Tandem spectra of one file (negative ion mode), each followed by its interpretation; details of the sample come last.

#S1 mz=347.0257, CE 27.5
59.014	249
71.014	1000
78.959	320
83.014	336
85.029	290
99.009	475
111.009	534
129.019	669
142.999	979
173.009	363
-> Ion formula C12H11O12-; adduct and structure open.
Assigned peaks: m/z 59.014 C2H3O2-; m/z 71.014 C3H3O2-; m/z 83.014 C4H3O2-; m/z 85.029 C4H5O2-; m/z 99.009 C4H3O3-; m/z 111.009 C5H3O3-; m/z 129.019 C5H5O4-; m/z 142.999 C5H3O5-; m/z 173.009 C6H5O6-

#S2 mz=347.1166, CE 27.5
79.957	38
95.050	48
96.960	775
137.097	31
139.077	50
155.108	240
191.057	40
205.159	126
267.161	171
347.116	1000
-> Ion C15H23O7S-, likely [M-H]- of C15H24O7S; structure open. Class: Prenol lipids.
Assigned peaks: m/z 95.050 C6H7O-; m/z 96.960 HO4S-; m/z 137.097 C9H13O-; m/z 139.077 C8H11O2-; m/z 155.108 C9H15O2-; m/z 191.057 C7H11O6-; m/z 205.159 C14H21O-; m/z 267.161 C15H23O4-; m/z 347.116 C15H23O7S- (precursor)

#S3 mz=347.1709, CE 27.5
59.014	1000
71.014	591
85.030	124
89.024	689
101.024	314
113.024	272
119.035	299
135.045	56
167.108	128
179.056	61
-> Ion formula C16H27O8-; adduct and structure open.
Assigned peaks: m/z 59.014 C2H3O2-; m/z 71.014 C3H3O2-; m/z 85.030 C4H5O2-; m/z 89.024 C3H5O3-; m/z 101.024 C4H5O3-; m/z 113.024 C5H5O3-; m/z 119.035 C4H7O4-; m/z 135.045 C8H7O2-; m/z 167.108 C10H15O2-; m/z 179.056 C6H11O6-

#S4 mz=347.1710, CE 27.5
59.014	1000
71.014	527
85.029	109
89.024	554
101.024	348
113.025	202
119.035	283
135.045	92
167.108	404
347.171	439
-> Ion C16H27O8-, likely [M-H]- of C16H28O8; structure open.
Assigned peaks: m/z 59.014 C2H3O2-; m/z 71.014 C3H3O2-; m/z 85.029 C4H5O2-; m/z 89.024 C3H5O3-; m/z 101.024 C4H5O3-; m/z 113.025 C5H5O3-; m/z 119.035 C4H7O4-; m/z 135.045 C8H7O2-; m/z 167.108 C10H15O2-; m/z 347.171 C16H27O8- (precursor)

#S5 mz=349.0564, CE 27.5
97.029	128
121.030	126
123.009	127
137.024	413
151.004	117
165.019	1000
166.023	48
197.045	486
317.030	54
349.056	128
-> Ion C16H13O9-, likely [M-H]- of C16H14O9; structure open.
Assigned peaks: m/z 97.029 C5H5O2-; m/z 121.030 C7H5O2-; m/z 137.024 C7H5O3-; m/z 165.019 C8H5O4-; m/z 197.045 C9H9O5-; m/z 317.030 C15H9O8-; m/z 349.056 C16H13O9- (precursor)

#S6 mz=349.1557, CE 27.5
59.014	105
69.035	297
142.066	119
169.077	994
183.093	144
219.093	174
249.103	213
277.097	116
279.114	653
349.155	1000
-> Ion formula C21H21N2O3-; adduct and structure open.
Assigned peaks: m/z 59.014 C2H3O2-; m/z 69.035 C4H5O-; m/z 142.066 C10H8N-; m/z 169.077 C11H9N2-; m/z 183.093 C12H11N2-; m/z 219.093 C15H11N2-; m/z 249.103 C16H13N2O-; m/z 279.114 C17H15N2O2-; m/z 349.155 C21H21N2O3- (precursor)

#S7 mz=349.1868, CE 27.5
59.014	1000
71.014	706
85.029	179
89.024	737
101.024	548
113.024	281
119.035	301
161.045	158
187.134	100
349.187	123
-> Ion formula C16H29O8-; adduct and structure open.
Assigned peaks: m/z 59.014 C2H3O2-; m/z 71.014 C3H3O2-; m/z 85.029 C4H5O2-; m/z 89.024 C3H5O3-; m/z 101.024 C4H5O3-; m/z 113.024 C5H5O3-; m/z 119.035 C4H7O4-; m/z 161.045 C6H9O5-; m/z 187.134 C10H19O3-; m/z 349.187 C16H29O8- (precursor)

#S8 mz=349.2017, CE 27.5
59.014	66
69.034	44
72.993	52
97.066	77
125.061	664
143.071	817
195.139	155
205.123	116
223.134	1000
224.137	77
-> Ion formula C20H29O5-; adduct and structure open. Class: Fatty Acyls.
Assigned peaks: m/z 59.014 C2H3O2-; m/z 69.034 C4H5O-; m/z 72.993 C2HO3-; m/z 97.066 C6H9O-; m/z 125.061 C7H9O2-; m/z 143.071 C7H11O3-; m/z 195.139 C12H19O2-; m/z 205.123 C13H17O2-; m/z 223.134 C13H19O3-

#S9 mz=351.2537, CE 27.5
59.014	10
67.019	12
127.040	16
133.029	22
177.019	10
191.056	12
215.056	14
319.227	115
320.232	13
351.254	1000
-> Ion formula C21H35O4-; adduct and structure open.
Assigned peaks: m/z 59.014 C2H3O2-; m/z 67.019 C4H3O-; m/z 127.040 C6H7O3-; m/z 133.029 C8H5O2-; m/z 319.227 C20H31O3-; m/z 351.254 C21H35O4- (precursor)

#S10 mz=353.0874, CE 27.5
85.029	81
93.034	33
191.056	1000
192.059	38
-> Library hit: Chlorogenic Acid; C16H18O9; [M-H]-; C(=CC(=O)OC1CC(O)(C(=O)O)CC(O)C1O)c1ccc(O)c(O)c1. Could also be 1-Caffeoylquinic acid (O=C(C=Cc1ccc(O)c(O)c1)OC1(C(=O)O)CC(O)C(O)C(O)C1). Compound class: Organic oxygen compounds / Organooxygen compounds.
Assigned peaks: m/z 85.029 C4H5O2-; m/z 93.034 C6H5O-; m/z 191.056 C7H11O6-

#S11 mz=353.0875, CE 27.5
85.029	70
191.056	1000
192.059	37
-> [M-H]-, C16H18O9, O=C(C=Cc1ccc(O)c(O)c1)OC1CC(O)(C(=O)O)CC(O)C1O, Chlorogenic Acid [level 2] Could also be 1-Caffeoylquinic acid (O=C(C=Cc1ccc(O)c(O)c1)OC1(C(=O)O)CC(O)C(O)C(O)C1). Compound class: Organooxygen compounds.
Assigned peaks: m/z 85.029 C4H5O2-; m/z 191.056 C7H11O6-

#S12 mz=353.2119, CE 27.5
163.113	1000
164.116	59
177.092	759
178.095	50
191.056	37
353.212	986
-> Ion C23H29O3-, likely [M-H]- of C23H30O3; structure open. Class: Benzene and substituted derivatives.
Assigned peaks: m/z 163.113 C11H15O-; m/z 177.092 C11H13O2-; m/z 353.212 C23H29O3- (precursor)
Ranked candidates for C23H30O3 [M-H]-: Cc1cc(Cc2cc(C)cc(C(C)(C)C=O)c2O)c(O)c(C(C)(C)C)c1 (in silico): 10%; Cc1cc(C(C)(C)C)cc(Cc2cc(C(C)(C)C)cc(C=O)c2O)c1O: 9%; Cc1cc(Cc2cc(C=O)cc(C(C)(C)C)c2O)c(O)c(C(C)(C)C)c1 (in silico): 4%; bis(3-tert-butyl-2-hydroxy-5-methylphenyl)methanone, Cc1cc(C(=O)c2cc(C)cc(C(C)(C)C)c2O)c(O)c(C(C)(C)C)c1: 3%; something else: 74%

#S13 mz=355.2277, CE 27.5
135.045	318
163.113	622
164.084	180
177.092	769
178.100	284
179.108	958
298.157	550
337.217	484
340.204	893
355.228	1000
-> Ion C23H31O3-, likely [M-H]- of C23H32O3; structure open.
Assigned peaks: m/z 135.045 C8H7O2-; m/z 163.113 C11H15O-; m/z 164.084 C10H12O2-•; m/z 177.092 C11H13O2-; m/z 178.100 C11H14O2-•; m/z 179.108 C11H15O2-; m/z 298.157 C19H22O3-•; m/z 337.217 C23H29O2-; m/z 340.204 C22H28O3-•; m/z 355.228 C23H31O3- (precursor)

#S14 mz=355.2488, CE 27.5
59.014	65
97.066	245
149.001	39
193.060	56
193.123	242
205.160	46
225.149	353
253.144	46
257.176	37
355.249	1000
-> Ion C20H35O5-, likely [M-H]- of C20H36O5; structure open.
Assigned peaks: m/z 59.014 C2H3O2-; m/z 97.066 C6H9O-; m/z 193.123 C12H17O2-; m/z 205.160 C14H21O-; m/z 225.149 C13H21O3-; m/z 253.144 C14H21O4-; m/z 257.176 C14H25O4-; m/z 355.249 C20H35O5- (precursor)

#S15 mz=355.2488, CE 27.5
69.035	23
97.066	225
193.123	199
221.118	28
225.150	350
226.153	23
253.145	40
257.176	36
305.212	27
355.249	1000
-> Ion C20H35O5-, likely [M-H]- of C20H36O5; structure open.
Assigned peaks: m/z 69.035 C4H5O-; m/z 97.066 C6H9O-; m/z 193.123 C12H17O2-; m/z 225.150 C13H21O3-; m/z 253.145 C14H21O4-; m/z 257.176 C14H25O4-; m/z 305.212 C19H29O3-; m/z 355.249 C20H35O5- (precursor)

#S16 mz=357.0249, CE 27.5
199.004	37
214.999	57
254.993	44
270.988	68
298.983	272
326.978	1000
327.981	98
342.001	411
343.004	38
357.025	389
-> Ion C17H9O9-, likely [M-H]- of C17H10O9; structure open. Class: Tannins.

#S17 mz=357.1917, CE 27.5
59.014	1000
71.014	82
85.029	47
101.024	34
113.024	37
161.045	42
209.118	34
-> Ion formula C18H29O7-; adduct and structure open.
Assigned peaks: m/z 59.014 C2H3O2-; m/z 71.014 C3H3O2-; m/z 85.029 C4H5O2-; m/z 161.045 C6H9O5-

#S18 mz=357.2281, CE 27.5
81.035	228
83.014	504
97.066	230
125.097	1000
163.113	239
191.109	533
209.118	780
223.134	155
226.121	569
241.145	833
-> Ion C19H33O6-, likely [M-H]- of C19H34O6; structure open.
Assigned peaks: m/z 81.035 C5H5O-; m/z 83.014 C4H3O2-; m/z 97.066 C6H9O-; m/z 125.097 C8H13O-; m/z 163.113 C11H15O-; m/z 191.109 C12H15O2-; m/z 209.118 C12H17O3-; m/z 223.134 C13H19O3-; m/z 226.121 C12H18O4-•; m/z 241.145 C13H21O4-

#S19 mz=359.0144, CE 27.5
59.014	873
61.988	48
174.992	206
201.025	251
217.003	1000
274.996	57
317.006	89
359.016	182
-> No confident match or formula.

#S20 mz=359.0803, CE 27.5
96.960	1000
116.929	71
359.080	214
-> Ion C15H19O8S-, likely [M-H]- of C15H20O8S; structure open.
Assigned peaks: m/z 96.960 HO4S-; m/z 359.080 C15H19O8S- (precursor)

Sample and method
Organism listed for the study: Nyssa sinensis
Mass spectrometer: Q Exactive
Study: Reference metabolome of Nyssa sinensis, several tissues, redundant spectra removed
